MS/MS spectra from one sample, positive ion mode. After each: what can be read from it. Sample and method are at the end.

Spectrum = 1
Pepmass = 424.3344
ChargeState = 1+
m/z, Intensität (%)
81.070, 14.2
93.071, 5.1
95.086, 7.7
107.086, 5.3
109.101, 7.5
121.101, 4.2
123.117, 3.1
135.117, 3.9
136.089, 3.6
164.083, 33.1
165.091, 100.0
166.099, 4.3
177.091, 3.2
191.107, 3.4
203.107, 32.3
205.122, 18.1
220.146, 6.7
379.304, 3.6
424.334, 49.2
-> Level 4: C29H44O2+. RT = 8.3 min.
Assigned peaks: 81.070 C6H9+ | 93.071 C7H9+ | 95.086 C7H11+ | 107.086 C8H11+ | 109.101 C8H13+ | 121.101 C9H13+ | 164.083 C10H12O2+• | 165.091 C10H13O2+ | 203.107 C13H15O2+ | 205.122 C13H17O2+ | 424.334 C29H44O2+ (precursor)

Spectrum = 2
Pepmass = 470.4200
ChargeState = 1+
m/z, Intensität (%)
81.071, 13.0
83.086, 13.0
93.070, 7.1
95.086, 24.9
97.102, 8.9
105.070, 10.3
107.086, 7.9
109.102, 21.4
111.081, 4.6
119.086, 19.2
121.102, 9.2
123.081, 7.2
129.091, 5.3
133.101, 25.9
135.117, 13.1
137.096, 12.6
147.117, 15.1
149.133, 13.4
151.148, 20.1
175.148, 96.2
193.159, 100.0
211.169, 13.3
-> Composition C28H56NO4+; not identified further. Class: Fatty Acyls. Estimated probability 0.98. RT = 8.7 min.
Assigned peaks: 81.071 C6H9+ | 83.086 C6H11+ | 93.070 C7H9+ | 95.086 C7H11+ | 97.102 C7H13+ | 105.070 C8H9+ | 107.086 C8H11+ | 109.102 C8H13+ | 111.081 C7H11O+ | 119.086 C9H11+ | 121.102 C9H13+ | 123.081 C8H11O+ | 129.091 C7H13O2+ | 133.101 C10H13+ | 135.117 C10H15+ | 137.096 C9H13O+ | 147.117 C11H15+ | 149.133 C11H17+ | 151.148 C11H19+ | 175.148 C13H19+ | 193.159 C13H21O+ | 211.169 C13H23O2+

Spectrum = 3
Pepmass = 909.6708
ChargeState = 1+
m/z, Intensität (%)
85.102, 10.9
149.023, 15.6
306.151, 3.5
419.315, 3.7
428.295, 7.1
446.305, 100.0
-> Unassigned. RT = 8.4 min

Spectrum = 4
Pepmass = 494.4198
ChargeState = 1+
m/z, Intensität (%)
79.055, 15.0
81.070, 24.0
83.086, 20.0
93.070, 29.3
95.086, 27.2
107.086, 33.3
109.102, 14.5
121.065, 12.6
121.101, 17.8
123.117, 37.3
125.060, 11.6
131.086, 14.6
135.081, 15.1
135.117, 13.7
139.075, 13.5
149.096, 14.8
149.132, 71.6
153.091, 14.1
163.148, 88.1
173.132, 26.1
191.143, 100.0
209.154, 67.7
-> Composition C30H56NO4+; not identified further. Class: Fatty Acyls. Estimated probability 0.98. RT = 8.7 min.
Assigned peaks: 79.055 C6H7+ | 81.070 C6H9+ | 83.086 C6H11+ | 93.070 C7H9+ | 95.086 C7H11+ | 107.086 C8H11+ | 109.102 C8H13+ | 121.065 C8H9O+ | 121.101 C9H13+ | 123.117 C9H15+ | 125.060 C7H9O2+ | 131.086 C10H11+ | 135.081 C9H11O+ | 135.117 C10H15+ | 139.075 C8H11O2+ | 149.096 C10H13O+ | 149.132 C11H17+ | 153.091 C9H13O2+ | 163.148 C12H19+ | 173.132 C13H17+ | 191.143 C13H19O+ | 209.154 C13H21O2+

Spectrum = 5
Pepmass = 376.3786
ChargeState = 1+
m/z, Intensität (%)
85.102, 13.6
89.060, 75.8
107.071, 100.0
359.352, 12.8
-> Ion C22H50NO3+, likely [M+NH4]+ of C22H46O3; structure open. Estimated probability 0.94. RT = 8.5 min.
Assigned peaks: 85.102 C6H13+ | 107.071 C4H11O3+ | 359.352 C22H47O3+ (NH3 lost)
Structure candidates for C22H46O3 [M+NH4]+, most likely first: 42% 2-(2-octadecoxyethoxy)ethanol, CCCCCCCCCCCCCCCCCCOCCOCCO | 16% 2-[2-(16-methylheptadecoxy)ethoxy]ethanol, CC(C)CCCCCCCCCCCCCCCOCCOCCO | 42% none of these

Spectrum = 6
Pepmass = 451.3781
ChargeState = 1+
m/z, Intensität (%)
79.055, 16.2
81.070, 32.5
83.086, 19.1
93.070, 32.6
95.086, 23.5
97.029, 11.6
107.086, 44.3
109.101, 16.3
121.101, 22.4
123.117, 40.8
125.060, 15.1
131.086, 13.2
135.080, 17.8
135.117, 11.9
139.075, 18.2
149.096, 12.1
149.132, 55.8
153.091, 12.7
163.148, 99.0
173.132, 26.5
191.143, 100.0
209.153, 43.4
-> Tentative composition C28H51O4+. Estimated probability 0.88. RT = 8.5 min.
Assigned peaks: 79.055 C6H7+ | 81.070 C6H9+ | 83.086 C6H11+ | 93.070 C7H9+ | 95.086 C7H11+ | 97.029 C5H5O2+ | 107.086 C8H11+ | 109.101 C8H13+ | 121.101 C9H13+ | 123.117 C9H15+ | 125.060 C7H9O2+ | 131.086 C10H11+ | 135.080 C9H11O+ | 135.117 C10H15+ | 139.075 C8H11O2+ | 149.096 C10H13O+ | 149.132 C11H17+ | 153.091 C9H13O2+ | 163.148 C12H19+ | 173.132 C13H17+ | 191.143 C13H19O+ | 209.153 C13H21O2+

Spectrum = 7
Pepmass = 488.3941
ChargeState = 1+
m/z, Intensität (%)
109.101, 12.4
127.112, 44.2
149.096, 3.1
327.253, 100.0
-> Composition C27H54NO6+; not identified further. Class: Glycerolipids. Estimated probability 1.00. RT = 8.4 min.
Assigned peaks: 109.101 C8H13+ | 127.112 C8H15O+ | 327.253 C19H35O4+

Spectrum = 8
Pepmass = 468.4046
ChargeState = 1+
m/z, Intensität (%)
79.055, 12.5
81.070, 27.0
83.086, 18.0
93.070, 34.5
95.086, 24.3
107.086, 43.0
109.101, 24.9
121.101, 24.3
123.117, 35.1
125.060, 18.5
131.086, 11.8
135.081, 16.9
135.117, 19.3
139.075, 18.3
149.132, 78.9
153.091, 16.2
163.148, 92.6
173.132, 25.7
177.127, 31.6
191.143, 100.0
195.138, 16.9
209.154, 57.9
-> Composition C28H54NO4+; not identified further. Estimated probability 0.93. RT = 8.7 min.
Assigned peaks: 79.055 C6H7+ | 81.070 C6H9+ | 83.086 C6H11+ | 93.070 C7H9+ | 95.086 C7H11+ | 107.086 C8H11+ | 109.101 C8H13+ | 121.101 C9H13+ | 123.117 C9H15+ | 125.060 C7H9O2+ | 131.086 C10H11+ | 135.081 C9H11O+ | 135.117 C10H15+ | 139.075 C8H11O2+ | 149.132 C11H17+ | 153.091 C9H13O2+ | 163.148 C12H19+ | 173.132 C13H17+ | 177.127 C12H17O+ | 191.143 C13H19O+ | 195.138 C12H19O2+ | 209.154 C13H21O2+

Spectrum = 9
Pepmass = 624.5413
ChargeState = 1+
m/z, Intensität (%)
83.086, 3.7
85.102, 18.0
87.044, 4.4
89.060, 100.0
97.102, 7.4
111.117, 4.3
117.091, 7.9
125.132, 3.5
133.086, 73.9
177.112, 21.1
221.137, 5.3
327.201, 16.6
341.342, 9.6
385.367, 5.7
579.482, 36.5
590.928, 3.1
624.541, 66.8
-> Ion C34H74NO8+, likely [M+NH4]+ of C34H70O8; structure open. Class: Organooxygen compounds. Estimated probability 0.96. RT = 8.3 min.
Assigned peaks: 85.102 C6H13+ | 87.044 C4H7O2+ | 97.102 C7H13+ | 111.117 C8H15+ | 117.091 C6H13O2+ | 327.201 C14H31O8+ | 341.342 C22H45O2+ | 579.482 C32H67O8+ (C2H7N lost) | 624.541 C34H74NO8+ (precursor)
Structure candidates for C34H70O8 [M+NH4]+, most likely first: 16% CCCCCCCCCCCCCCCCCCCCOCCOCCOCCOCCOCCOCCOCCO (in silico) | 6% CC(C)CCCC(C)CCCC(C)CCCC(C)CCOCCOCCOCCOCCOCCOCCOCCO | 78% none of these

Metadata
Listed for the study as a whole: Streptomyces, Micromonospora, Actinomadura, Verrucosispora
Instrument: Q Exactive
Study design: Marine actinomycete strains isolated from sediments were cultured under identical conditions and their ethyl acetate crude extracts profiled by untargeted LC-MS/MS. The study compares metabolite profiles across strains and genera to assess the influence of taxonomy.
Material: bacterial culture crude extract
Method: Q Exactive, C18, positive mode
Time: 7 days
Strain: PTE-036
Extract: ethyl acetate
Medium: medium A1
Study: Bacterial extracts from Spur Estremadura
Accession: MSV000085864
